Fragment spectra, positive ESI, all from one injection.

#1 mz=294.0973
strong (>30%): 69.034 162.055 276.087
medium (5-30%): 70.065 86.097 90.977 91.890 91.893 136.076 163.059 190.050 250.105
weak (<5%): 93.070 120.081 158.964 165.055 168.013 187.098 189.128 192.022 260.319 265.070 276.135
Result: Assigned ions: 276.087 C14H14NO5+, 190.050 C10H8NO3+, 162.055 C9H8NO2+, 69.034 C4H5O+. Likely formula C14H15NO6 ([M+H]+, ion C14H16NO6+). Confidence 0.71. Observed at 1.4 min.

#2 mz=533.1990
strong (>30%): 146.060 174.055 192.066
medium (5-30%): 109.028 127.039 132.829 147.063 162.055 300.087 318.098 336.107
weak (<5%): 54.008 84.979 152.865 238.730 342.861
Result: Fragments: 192.066 C10H10NO3+, 174.055 C10H8NO2+, 162.055 C9H8NO2+, 146.060 C9H8NO+. Likely formula C22H29NO13 ([M+NH4]+, ion C22H33N2O13+). Confidence 0.98. Observed at 1.5 min.

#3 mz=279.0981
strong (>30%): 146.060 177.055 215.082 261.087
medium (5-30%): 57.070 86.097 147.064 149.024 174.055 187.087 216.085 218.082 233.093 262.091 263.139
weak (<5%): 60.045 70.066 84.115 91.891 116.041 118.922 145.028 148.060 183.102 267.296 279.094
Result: Likely formula C13H14N2O5 ([M+H]+, ion C13H15N2O5+). Confidence 1.00. Observed at 1.5 min.
Structure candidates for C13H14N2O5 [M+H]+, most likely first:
  O=C(Cc1c[nH]c2cc(O)ccc12)NC(CO)C(=O)O (in silico) 0.06
  O=C(Cc1c[nH]c2ccc(O)cc12)NC(CO)C(=O)O (in silico) 0.04
  none of these 0.90

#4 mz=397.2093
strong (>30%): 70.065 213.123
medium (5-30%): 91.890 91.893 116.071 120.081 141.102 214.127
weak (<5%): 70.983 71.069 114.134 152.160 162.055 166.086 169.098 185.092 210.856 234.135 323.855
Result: Main product ions: 213.123 C10H17N2O3+, 116.071 C5H10NO2+, 70.065 C4H8N+. Likely formula C18H28N4O6 ([M+H]+, ion C18H29N4O6+). Confidence 0.98. Observed at 1.5 min.
Structure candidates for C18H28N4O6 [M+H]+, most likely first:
  CC(=O)NC(C)C(=O)NC(C)C(=O)N1CCCC1C(=O)N1CCCC1C(=O)O (in silico) 0.13
  none of these 0.87

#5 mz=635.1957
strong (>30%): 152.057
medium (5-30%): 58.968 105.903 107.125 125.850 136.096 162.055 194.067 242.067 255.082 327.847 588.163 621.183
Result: No confident match or formula. Observed at 1.5 min.

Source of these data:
Sample origin: Mus musculus
Acquired on: Q Exactive
Method: C18 positive mode DDA Q Exactive
Material: feces
Data set: Maternal Infant Mouse Antibiotics
MassIVE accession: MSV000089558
